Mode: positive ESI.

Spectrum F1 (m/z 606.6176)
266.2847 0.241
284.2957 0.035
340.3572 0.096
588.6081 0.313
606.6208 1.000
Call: Ion formula C40H80NO2+; adduct and structure open. (p = 1.00). Elutes at 8.5 min.
Peak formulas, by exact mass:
- 606.6208 C40H80NO2+ (precursor)
- 588.6081 C40H78NO+ (loss of H2O)
- 340.3572 C22H46NO+
- 284.2957 C18H38NO+
- 266.2847 C18H36N+

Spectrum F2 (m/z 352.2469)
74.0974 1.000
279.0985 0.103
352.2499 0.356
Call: Ion formula C20H34NO4+; adduct and structure open. (p = 0.95). Elutes at 8.6 min.
Peak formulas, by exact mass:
- 352.2499 C20H34NO4+ (precursor)
- 74.0974 C4H12N+

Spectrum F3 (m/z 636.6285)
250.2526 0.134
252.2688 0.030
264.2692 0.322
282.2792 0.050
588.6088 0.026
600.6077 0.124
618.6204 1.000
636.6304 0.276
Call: Lipid: Cer 41:1;O2 (C41H81NO3, [M+H]+). Elutes at 8.7 min.
Peak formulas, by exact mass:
- 636.6304 C41H82NO3+ (precursor)
- 618.6204 C41H80NO2+ (loss of H2O)
- 600.6077 C41H78NO+ (loss of 2 H2O)
- 282.2792 C18H36NO+
- 264.2692 C18H34N+
- 250.2526 C17H32N+

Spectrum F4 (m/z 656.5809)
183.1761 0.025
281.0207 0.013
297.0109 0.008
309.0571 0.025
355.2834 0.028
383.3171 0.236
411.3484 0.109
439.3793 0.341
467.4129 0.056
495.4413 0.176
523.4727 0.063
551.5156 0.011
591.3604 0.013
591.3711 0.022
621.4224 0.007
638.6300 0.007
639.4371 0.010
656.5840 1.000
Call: Lipid: TG 36:0 (C39H74O6, [M+NH4]+). Elutes at 8.7 min.
Peak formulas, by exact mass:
- 656.5840 C39H78NO6+ (precursor)
- 523.4727 C33H63O4+
- 495.4413 C31H59O4+
- 439.3793 C27H51O4+
- 411.3484 C25H47O4+
- 383.3171 C23H43O4+
- 355.2834 C21H39O4+

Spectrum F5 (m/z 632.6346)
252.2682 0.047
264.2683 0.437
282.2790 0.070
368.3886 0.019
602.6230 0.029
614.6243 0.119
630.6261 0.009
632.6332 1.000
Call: Ion formula C42H82NO2+; adduct and structure open. (p = 1.00). Elutes at 8.8 min.
Peak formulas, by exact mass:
- 614.6243 C42H80NO+ (loss of H2O)
- 602.6230 C41H80NO+ (loss of CH2O)
- 368.3886 C24H50NO+
- 282.2790 C18H36NO+
- 264.2683 C18H34N+
- 252.2682 C17H34N+

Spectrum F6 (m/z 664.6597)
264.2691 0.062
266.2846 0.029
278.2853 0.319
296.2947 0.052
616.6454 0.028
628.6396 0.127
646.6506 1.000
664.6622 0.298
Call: C43H86NO3+; most likely C43H85NO3 as [M+H]+. No structure assigned. Likely class: Sphingolipids. (p = 0.99). Elutes at 9.0 min.
Peak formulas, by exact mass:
- 664.6622 C43H86NO3+ (precursor)
- 646.6506 C43H84NO2+ (loss of H2O)
- 628.6396 C43H82NO+ (loss of 2 H2O)
- 296.2947 C19H38NO+
- 278.2853 C19H36N+
- 264.2691 C18H34N+

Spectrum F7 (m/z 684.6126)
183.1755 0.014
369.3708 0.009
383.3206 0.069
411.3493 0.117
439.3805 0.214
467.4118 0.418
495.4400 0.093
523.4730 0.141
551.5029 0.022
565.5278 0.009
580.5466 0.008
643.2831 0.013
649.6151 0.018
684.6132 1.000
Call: triacylglycerol; TG 38:0; C41H78O6; [M+NH4]+. Only the total of carbons and double bonds is known. Elutes at 9.1 min.
Peak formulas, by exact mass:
- 684.6132 C41H82NO6+ (precursor)
- 551.5029 C35H67O4+
- 523.4730 C33H63O4+
- 495.4400 C31H59O4+
- 467.4118 C29H55O4+
- 439.3805 C27H51O4+
- 411.3493 C25H47O4+

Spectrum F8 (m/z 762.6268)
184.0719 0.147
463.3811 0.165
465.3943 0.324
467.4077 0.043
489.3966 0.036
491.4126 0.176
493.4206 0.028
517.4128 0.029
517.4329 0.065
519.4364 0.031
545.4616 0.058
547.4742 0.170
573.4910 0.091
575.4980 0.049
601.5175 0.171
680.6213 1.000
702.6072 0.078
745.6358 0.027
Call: Not annotated. Elutes at 9.3 min.

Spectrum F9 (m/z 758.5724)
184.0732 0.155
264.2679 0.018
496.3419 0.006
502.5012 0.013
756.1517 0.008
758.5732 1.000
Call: Lipid: PC 34:2 (C42H80NO8P, [M+H]+). Elutes at 9.5 min.
Peak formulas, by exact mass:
- 758.5732 C42H81NO8P+ (precursor)
- 502.5012 C34H64NO+
- 264.2679 C18H34N+
- 184.0732 C5H15NO4P+

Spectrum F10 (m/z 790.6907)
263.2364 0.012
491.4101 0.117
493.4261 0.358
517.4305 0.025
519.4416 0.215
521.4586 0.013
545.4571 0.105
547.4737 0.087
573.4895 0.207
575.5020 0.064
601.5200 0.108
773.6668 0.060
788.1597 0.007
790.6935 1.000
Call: [M+NH4]+ of TG 46:3, C49H88O6 (rule-based lipid annotation). Elutes at 9.6 min.
Peak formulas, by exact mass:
- 790.6935 C49H92NO6+ (precursor)
- 773.6668 C49H89O6+ (loss of NH3)
- 601.5200 C39H69O4+
- 575.5020 C37H67O4+
- 573.4895 C37H65O4+
- 547.4737 C35H63O4+
- 545.4571 C35H61O4+
- 519.4416 C33H59O4+
- 493.4261 C31H57O4+
- 491.4101 C31H55O4+

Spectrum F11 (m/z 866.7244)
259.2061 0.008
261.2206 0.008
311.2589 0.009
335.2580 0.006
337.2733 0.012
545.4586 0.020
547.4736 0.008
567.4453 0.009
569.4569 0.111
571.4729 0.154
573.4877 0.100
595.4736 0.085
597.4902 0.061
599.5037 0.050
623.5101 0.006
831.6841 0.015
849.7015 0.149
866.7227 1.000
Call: Lipid: TG 52:7 (C55H92O6, [M+NH4]+). Elutes at 9.6 min.
Peak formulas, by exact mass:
- 866.7227 C55H96NO6+ (precursor)
- 849.7015 C55H93O6+ (loss of NH3)
- 831.6841 C55H91O5+ (loss of H2O + NH3)
- 599.5037 C39H67O4+
- 597.4902 C39H65O4+
- 595.4736 C39H63O4+
- 573.4877 C37H65O4+
- 571.4729 C37H63O4+
- 569.4569 C37H61O4+
- 547.4736 C35H63O4+
- 337.2733 C21H37O3+
- 311.2589 C19H35O3+
- 261.2206 C18H29O+
- 259.2061 C18H27O+

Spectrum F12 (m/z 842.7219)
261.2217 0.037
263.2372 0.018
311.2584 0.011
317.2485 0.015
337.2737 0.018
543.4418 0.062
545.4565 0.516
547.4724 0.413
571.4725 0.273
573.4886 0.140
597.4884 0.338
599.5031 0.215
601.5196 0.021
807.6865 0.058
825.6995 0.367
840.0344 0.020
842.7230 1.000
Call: Level 3: TG 50:5 | C53H92O6 | [M+NH4]+. Elutes at 9.7 min.
Peak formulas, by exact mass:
- 842.7230 C53H96NO6+ (precursor)
- 825.6995 C53H93O6+ (loss of NH3)
- 807.6865 C53H91O5+ (loss of H2O + NH3)
- 599.5031 C39H67O4+
- 597.4884 C39H65O4+
- 573.4886 C37H65O4+
- 571.4725 C37H63O4+
- 547.4724 C35H63O4+
- 545.4565 C35H61O4+
- 543.4418 C35H59O4+
- 261.2217 C18H29O+

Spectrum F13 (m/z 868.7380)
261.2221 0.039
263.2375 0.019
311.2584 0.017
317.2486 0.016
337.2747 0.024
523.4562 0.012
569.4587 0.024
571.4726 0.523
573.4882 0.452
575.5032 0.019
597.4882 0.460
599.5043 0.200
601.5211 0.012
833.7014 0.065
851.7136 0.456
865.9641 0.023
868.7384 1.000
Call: Lipid: TG 52:6 (C55H94O6, [M+NH4]+). Elutes at 9.7 min.
Peak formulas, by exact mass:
- 868.7384 C55H98NO6+ (precursor)
- 851.7136 C55H95O6+ (loss of NH3)
- 833.7014 C55H93O5+ (loss of H2O + NH3)
- 599.5043 C39H67O4+
- 597.4882 C39H65O4+
- 573.4882 C37H65O4+
- 571.4726 C37H63O4+
- 569.4587 C37H61O4+
- 337.2747 C21H37O3+
- 261.2221 C18H29O+

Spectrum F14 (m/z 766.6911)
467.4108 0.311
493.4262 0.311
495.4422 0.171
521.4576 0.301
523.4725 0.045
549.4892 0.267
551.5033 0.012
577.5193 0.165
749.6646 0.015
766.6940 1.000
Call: triacylglycerol; TG 44:1; C47H88O6; [M+NH4]+. Elutes at 9.8 min.
Peak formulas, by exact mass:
- 766.6940 C47H92NO6+ (precursor)
- 749.6646 C47H89O6+ (loss of NH3)
- 577.5193 C37H69O4+
- 549.4892 C35H65O4+
- 523.4725 C33H63O4+
- 521.4576 C33H61O4+
- 495.4422 C31H59O4+
- 493.4262 C31H57O4+
- 467.4108 C29H55O4+

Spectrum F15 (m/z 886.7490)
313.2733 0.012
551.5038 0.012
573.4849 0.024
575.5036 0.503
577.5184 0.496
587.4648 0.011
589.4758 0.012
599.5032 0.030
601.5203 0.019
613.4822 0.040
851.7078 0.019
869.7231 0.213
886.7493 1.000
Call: Tentative composition C55H100NO7+. Elutes at 9.8 min.
Peak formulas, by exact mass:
- 886.7493 C55H100NO7+ (precursor)
- 869.7231 C55H97O7+ (loss of NH3)
- 613.4822 C39H65O5+
- 599.5032 C39H67O4+
- 577.5184 C37H69O4+
- 575.5036 C37H67O4+
- 573.4849 C37H65O4+

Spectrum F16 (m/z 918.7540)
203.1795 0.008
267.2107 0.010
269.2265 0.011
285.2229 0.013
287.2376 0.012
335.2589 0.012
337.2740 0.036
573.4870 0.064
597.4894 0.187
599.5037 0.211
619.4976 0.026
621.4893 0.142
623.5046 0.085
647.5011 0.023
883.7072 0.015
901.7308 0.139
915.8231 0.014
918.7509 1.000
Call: Lipid: TG 56:9 (C59H96O6, [M+NH4]+). Elutes at 9.8 min.
Peak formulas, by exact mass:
- 918.7509 C59H100NO6+ (precursor)
- 901.7308 C59H97O6+ (loss of NH3)
- 647.5011 C43H67O4+
- 623.5046 C41H67O4+
- 621.4893 C41H65O4+
- 619.4976 C41H65NO3+•
- 599.5037 C39H67O4+
- 597.4894 C39H65O4+
- 573.4870 C37H65O4+
- 337.2740 C21H37O3+
- 335.2589 C21H35O3+
- 287.2376 C20H31O+
- 285.2229 C20H29O+
- 269.2265 C20H29+
- 267.2107 C20H27+

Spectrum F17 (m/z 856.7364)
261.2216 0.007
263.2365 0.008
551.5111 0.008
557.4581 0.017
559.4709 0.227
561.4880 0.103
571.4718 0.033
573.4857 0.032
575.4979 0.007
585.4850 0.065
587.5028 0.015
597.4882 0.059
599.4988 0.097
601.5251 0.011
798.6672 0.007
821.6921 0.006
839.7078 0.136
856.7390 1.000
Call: Level 3: TG 51:5 | C54H94O6 | [M+NH4]+. Elutes at 9.8 min.
Peak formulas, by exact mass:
- 856.7390 C54H98NO6+ (precursor)
- 839.7078 C54H95O6+ (loss of NH3)
- 597.4882 C39H65O4+
- 587.5028 C38H67O4+
- 585.4850 C38H65O4+
- 573.4857 C37H65O4+
- 571.4718 C37H63O4+
- 561.4880 C36H65O4+
- 559.4709 C36H63O4+
- 557.4581 C36H61O4+

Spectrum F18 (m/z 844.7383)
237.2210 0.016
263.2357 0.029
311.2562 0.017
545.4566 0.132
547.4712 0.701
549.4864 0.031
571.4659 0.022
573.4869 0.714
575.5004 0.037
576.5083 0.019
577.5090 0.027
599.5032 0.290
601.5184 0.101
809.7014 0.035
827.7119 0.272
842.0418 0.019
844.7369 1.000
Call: triacylglycerol; TG 50:4; C53H94O6; [M+NH4]+. Elutes at 9.9 min.
Peak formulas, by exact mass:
- 844.7369 C53H98NO6+ (precursor)
- 827.7119 C53H95O6+ (loss of NH3)
- 809.7014 C53H93O5+ (loss of H2O + NH3)
- 601.5184 C39H69O4+
- 599.5032 C39H67O4+
- 575.5004 C37H67O4+
- 573.4869 C37H65O4+
- 549.4864 C35H65O4+
- 547.4712 C35H63O4+
- 545.4566 C35H61O4+
- 263.2357 C18H31O+

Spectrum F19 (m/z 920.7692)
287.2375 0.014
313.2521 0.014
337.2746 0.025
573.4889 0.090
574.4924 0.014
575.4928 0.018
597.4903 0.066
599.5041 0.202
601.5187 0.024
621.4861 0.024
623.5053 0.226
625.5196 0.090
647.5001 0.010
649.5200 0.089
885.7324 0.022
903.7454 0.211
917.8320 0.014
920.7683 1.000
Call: Level 3: TG 56:8 | C59H98O6 | [M+NH4]+. Elutes at 9.9 min.
Peak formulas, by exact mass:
- 920.7683 C59H102NO6+ (precursor)
- 903.7454 C59H99O6+ (loss of NH3)
- 885.7324 C59H97O5+ (loss of H2O + NH3)
- 649.5200 C43H69O4+
- 647.5001 C43H67O4+
- 625.5196 C41H69O4+
- 623.5053 C41H67O4+
- 621.4861 C41H65O4+
- 601.5187 C39H69O4+
- 599.5041 C39H67O4+
- 597.4903 C39H65O4+
- 573.4889 C37H65O4+
- 337.2746 C21H37O3+
- 313.2521 C22H33O+
- 287.2375 C20H31O+

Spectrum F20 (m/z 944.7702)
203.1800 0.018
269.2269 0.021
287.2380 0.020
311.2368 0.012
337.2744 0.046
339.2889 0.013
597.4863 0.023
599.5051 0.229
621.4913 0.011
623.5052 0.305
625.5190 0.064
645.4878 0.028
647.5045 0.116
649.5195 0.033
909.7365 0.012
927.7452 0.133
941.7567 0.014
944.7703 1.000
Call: Level 3: TG 58:10 | C61H98O6 | [M+NH4]+. Only the total of carbons and double bonds is known. Elutes at 9.9 min.
Peak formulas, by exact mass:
- 944.7703 C61H102NO6+ (precursor)
- 927.7452 C61H99O6+ (loss of NH3)
- 649.5195 C43H69O4+
- 647.5045 C43H67O4+
- 645.4878 C43H65O4+
- 625.5190 C41H69O4+
- 623.5052 C41H67O4+
- 599.5051 C39H67O4+
- 597.4863 C39H65O4+
- 339.2889 C21H39O3+
- 337.2744 C21H37O3+
- 287.2380 C20H31O+
- 269.2269 C20H29+
- 203.1800 C15H23+

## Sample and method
Species named by the depositors: Homo sapiens
Study design: Plasma from patients in an intensive weight management clinic was profiled by untargeted metabolomics. Patients differed in glycemic status (normoglycemic, pre-diabetic, diabetic) and in the presence of neuropathy. The design supports comparing these groups.
Neuropathy: Neuropathy
Method: reversed-phase LC-MS QTOF positive mode
Clinical group: Pre-diabetic
Dataset: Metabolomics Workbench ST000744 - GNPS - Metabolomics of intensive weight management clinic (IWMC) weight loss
